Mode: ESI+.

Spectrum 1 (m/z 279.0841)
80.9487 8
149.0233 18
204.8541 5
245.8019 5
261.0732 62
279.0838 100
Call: Ion C12H16NaO6+, likely [M+Na]+ of C12H16O6; structure open. RT 167 s.
Fragment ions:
- m/z 149.0233 C8H5O3+ loss of C4H11NaO3
- m/z 261.0732 C12H14NaO5+ loss of H2O
- m/z 279.0838 precursor

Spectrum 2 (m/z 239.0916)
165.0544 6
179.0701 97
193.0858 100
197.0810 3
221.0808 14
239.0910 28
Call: Ion C12H15O5+, likely [M+H]+ of C12H14O5; structure open. RT 170 s.
Possible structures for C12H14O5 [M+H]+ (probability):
- 3-carboxy-4-methyl-5-propylene-2-furanpropanoic acid, CC=Cc1oc(CCC(=O)O)c(C(=O)O)c1C, p=0.40
- 3,4-dimethyl-5-carboxyethyl-2-furanacrylic acid, Cc1c(C=CC(=O)O)oc(CCC(=O)O)c1C, p=0.05
- other, p=0.55
Fragment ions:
- m/z 165.0544 C9H9O3+ loss of C3H6O2
- m/z 179.0701 C10H11O3+ loss of C2H4O2
- m/z 193.0858 C11H13O3+ loss of CH2O2
- m/z 221.0808 C12H13O4+ loss of H2O
- m/z 239.0910 precursor

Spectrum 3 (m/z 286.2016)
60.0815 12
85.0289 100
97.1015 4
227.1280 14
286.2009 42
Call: Composition C15H28NO4+; not identified further. Class: Fatty Acyls. RT 182 s.
Fragment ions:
- m/z 60.0815 C3H10N+
- m/z 85.0289 C4H5O2+
- m/z 227.1280 C12H19O4+ loss of C3H9N
- m/z 286.2009 precursor

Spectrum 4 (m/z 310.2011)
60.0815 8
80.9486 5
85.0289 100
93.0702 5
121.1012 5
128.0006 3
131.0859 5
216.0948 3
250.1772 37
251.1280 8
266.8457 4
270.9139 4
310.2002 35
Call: Lipid: CAR 10:3 (C17H27NO4, [M+H]+). RT 196 s.
Fragment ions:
- m/z 60.0815 C3H10N+
- m/z 85.0289 C4H5O2+
- m/z 93.0702 C7H9+
- m/z 121.1012 C9H13+ loss of C8H15NO4
- m/z 131.0859 C10H11+ loss of C7H17NO4
- m/z 251.1280 C14H19O4+ loss of C3H9N
- m/z 310.2002 precursor

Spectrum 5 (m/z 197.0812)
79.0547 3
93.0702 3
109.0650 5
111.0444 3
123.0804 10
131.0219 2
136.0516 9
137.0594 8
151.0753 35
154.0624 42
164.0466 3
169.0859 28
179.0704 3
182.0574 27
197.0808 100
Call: Ion C10H13O4+, likely [M+H]+ of C10H12O4; structure open. RT 211 s.
Possible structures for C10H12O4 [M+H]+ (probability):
- 2,6-dimethoxy-3,5-dimethylcyclohexa-2,5-diene-1,4-dione, COC1=C(C)C(=O)C(C)=C(OC)C1=O, p=0.07
- Aurantiogliocladin, COC1=C(OC)C(=O)C(C)=C(C)C1=O, p=0.05
- 4,5-dimethoxy-3,6-dimethylcyclohexa-3,5-diene-1,2-dione, COC1=C(C)C(=O)C(=O)C(C)=C1OC, p=0.04
- other, p=0.84
Fragment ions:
- m/z 79.0547 C6H7+ loss of C4H6O4
- m/z 93.0702 C7H9+ loss of C3H4O4
- m/z 109.0650 C7H9O+ loss of C3H4O3
- m/z 111.0444 C6H7O2+ loss of C4H6O2
- m/z 123.0804 C8H11O+ loss of C2H2O3
- m/z 136.0516 C8H8O2+•
- m/z 137.0594 C8H9O2+ loss of C2H4O2
- m/z 151.0753 C9H11O2+ loss of CH2O2
- m/z 154.0624 C8H10O3+•
- m/z 169.0859 C9H13O3+ loss of CO
- m/z 179.0704 C10H11O3+ loss of H2O
- m/z 182.0574 C9H10O4+•
- m/z 197.0808 precursor

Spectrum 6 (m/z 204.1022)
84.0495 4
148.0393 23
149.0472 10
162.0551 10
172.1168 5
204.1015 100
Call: Composition C12H14NO2+; not identified further. RT 213 s.
Fragment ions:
- m/z 148.0393 C8H6NO2+ loss of C4H8
- m/z 149.0472 C8H7NO2+•
- m/z 162.0551 C9H8NO2+ loss of C3H6
- m/z 204.1015 precursor

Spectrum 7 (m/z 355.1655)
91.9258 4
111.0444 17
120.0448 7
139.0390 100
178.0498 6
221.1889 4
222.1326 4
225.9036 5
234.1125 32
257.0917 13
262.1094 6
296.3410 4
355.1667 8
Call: Composition C20H23N2O4+; not identified further. RT 214 s.
Fragment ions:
- m/z 111.0444 C6H7O2+
- m/z 120.0448 C7H6NO+
- m/z 139.0390 C7H7O3+
- m/z 178.0498 C9H8NO3+ loss of C11H15NO
- m/z 234.1125 C13H16NO3+ loss of C7H7NO
- m/z 257.0917 C14H13N2O3+ loss of C6H10O
- m/z 355.1667 precursor

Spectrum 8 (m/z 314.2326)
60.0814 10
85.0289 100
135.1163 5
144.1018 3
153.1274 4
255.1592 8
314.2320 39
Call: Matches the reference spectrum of CAR 10:1: C17H32NO4, ion [M]+. Compound class: acylcarnitine. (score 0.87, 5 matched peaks). RT 226 s.
Fragment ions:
- m/z 60.0814 C3H10N+
- m/z 85.0289 C4H5O2+
- m/z 135.1163 C10H15+ loss of C7H17NO4
- m/z 153.1274 C10H17O+ loss of C7H15NO3
- m/z 255.1592 C14H23O4+ loss of C3H9N
- m/z 314.2320 precursor

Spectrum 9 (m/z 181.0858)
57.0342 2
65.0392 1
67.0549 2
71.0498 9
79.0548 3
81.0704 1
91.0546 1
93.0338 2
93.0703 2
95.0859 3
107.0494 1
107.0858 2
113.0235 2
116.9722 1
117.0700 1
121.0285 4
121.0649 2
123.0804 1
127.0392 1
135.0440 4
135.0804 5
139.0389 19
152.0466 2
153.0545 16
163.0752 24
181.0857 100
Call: Ion C10H13O3+, likely [M+H]+ of C10H12O3; structure open. RT 230 s.
Possible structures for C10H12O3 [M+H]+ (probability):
- 1-(2,4-Dihydroxyphenyl)-1-butanone, CCCC(=O)c1ccc(O)cc1O, p=0.07
- 4-hydroxy-6-[(E)-pent-1-enyl]pyran-2-one, CCCC=Cc1cc(O)cc(=O)o1, p=0.05
- other, p=0.88
Fragment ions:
- m/z 57.0342 C3H5O+ loss of C7H8O2
- m/z 67.0549 C5H7+ loss of C5H6O3
- m/z 71.0498 C4H7O+ loss of C6H6O2
- m/z 79.0548 C6H7+ loss of C4H6O3
- m/z 91.0546 C7H7+ loss of C3H6O3
- m/z 93.0338 C6H5O+ loss of C4H8O2
- m/z 93.0703 C7H9+ loss of C3H4O3
- m/z 95.0859 C7H11+ loss of C3H2O3
- m/z 107.0494 C7H7O+ loss of C3H6O2
- m/z 107.0858 C8H11+ loss of C2H2O3
- m/z 113.0235 C5H5O3+ loss of C5H8
- m/z 121.0285 C7H5O2+ loss of C3H8O
- m/z 121.0649 C8H9O+ loss of C2H4O2
- m/z 123.0804 C8H11O+ loss of C2H2O2
- m/z 135.0440 C8H7O2+ loss of C2H6O
- m/z 135.0804 C9H11O+ loss of CH2O2
- m/z 139.0389 C7H7O3+ loss of C3H6
- m/z 153.0545 C8H9O3+ loss of C2H4
- m/z 163.0752 C10H11O2+ loss of H2O
- m/z 181.0857 precursor

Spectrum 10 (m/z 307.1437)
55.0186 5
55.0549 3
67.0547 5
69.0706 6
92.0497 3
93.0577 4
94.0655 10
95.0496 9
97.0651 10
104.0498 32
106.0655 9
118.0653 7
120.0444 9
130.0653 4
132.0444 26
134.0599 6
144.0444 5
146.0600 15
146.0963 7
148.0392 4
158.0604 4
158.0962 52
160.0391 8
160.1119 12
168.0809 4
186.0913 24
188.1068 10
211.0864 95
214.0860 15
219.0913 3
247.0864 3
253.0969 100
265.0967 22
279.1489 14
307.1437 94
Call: Ion C19H19N2O2+, likely [M+H]+ of C19H18N2O2; structure open. RT 231 s.
Possible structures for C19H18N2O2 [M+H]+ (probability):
- 4-[(E)-but-2-enyl]-1,2-diphenylpyrazolidine-3,5-dione, CC=CCC1C(=O)N(c2ccccc2)N(c2ccccc2)C1=O, p=0.25
- other, p=0.75
Fragment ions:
- m/z 55.0186 C3H3O+
- m/z 67.0547 C5H7+
- m/z 69.0706 C5H9+
- m/z 94.0655 C6H8N+
- m/z 95.0496 C6H7O+
- m/z 97.0651 C6H9O+
- m/z 104.0498 C7H6N+
- m/z 106.0655 C7H8N+
- m/z 118.0653 C8H8N+ loss of C11H11NO2
- m/z 120.0444 C7H6NO+ loss of C12H13NO
- m/z 132.0444 C8H6NO+ loss of C11H13NO
- m/z 134.0599 C8H8NO+ loss of C11H11NO
- m/z 144.0444 C9H6NO+ loss of C10H13NO
- m/z 146.0600 C9H8NO+ loss of C10H11NO
- m/z 146.0963 C10H12N+ loss of C9H7NO2
- m/z 148.0392 C8H6NO2+ loss of C11H13N
- m/z 158.0962 C11H12N+ loss of C8H7NO2
- m/z 160.0391 C9H6NO2+ loss of C10H13N
- m/z 160.1119 C11H14N+ loss of C8H5NO2
- m/z 186.0913 C12H12NO+ loss of C7H7NO
- m/z 188.1068 C12H14NO+ loss of C7H5NO
- m/z 211.0864 C13H11N2O+ loss of C6H8O
- m/z 214.0860 C13H12NO2+ loss of C6H7N
- m/z 253.0969 C15H13N2O2+ loss of C4H6
- m/z 265.0967 C16H13N2O2+ loss of C3H6
- m/z 279.1489 C18H19N2O+ loss of CO
- m/z 307.1437 precursor

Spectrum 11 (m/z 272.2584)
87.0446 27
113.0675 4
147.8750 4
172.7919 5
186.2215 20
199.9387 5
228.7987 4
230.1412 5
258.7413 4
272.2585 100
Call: Ion C16H34NO2+, likely [M+H]+ of C16H33NO2; structure open. RT 236 s.
Possible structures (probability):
- 4-(dodecylamino)butanoic acid, CCCCCCCCCCCCNCCCC(=O)O as [M+H]+, p=0.16
- 3-carboxypropyl-decyl-dimethylazanium, CCCCCCCCCC[N+](C)(C)CCCC(=O)O as [M]+, p=0.04
- other, p=0.80
Fragment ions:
- m/z 87.0446 C4H7O2+ loss of C12H27N
- m/z 186.2215 C12H28N+ loss of C4H6O2
- m/z 272.2585 precursor

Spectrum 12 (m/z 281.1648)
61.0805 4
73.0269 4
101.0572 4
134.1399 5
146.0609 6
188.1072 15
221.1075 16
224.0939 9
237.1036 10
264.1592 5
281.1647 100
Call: Composition C18H21N2O+; not identified further. RT 253 s.
Fragment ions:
- m/z 146.0609 C9H8NO+ loss of C9H13N
- m/z 188.1072 C12H14NO+ loss of C6H7N
- m/z 221.1075 C15H13N2+ loss of C3H8O
- m/z 224.0939 C14H12N2O+•
- m/z 237.1036 C15H13N2O+ loss of C3H8
- m/z 281.1647 precursor

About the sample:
Organism: Homo sapiens
MS platform: Q Exactive
Time: visit T2
Material: blood plasma
Extract: methanol-water (1:1)
Clinical group: rheumatoid arthritis
Method: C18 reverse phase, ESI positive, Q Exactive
Treatment: anti-inflammatory diet
Dataset: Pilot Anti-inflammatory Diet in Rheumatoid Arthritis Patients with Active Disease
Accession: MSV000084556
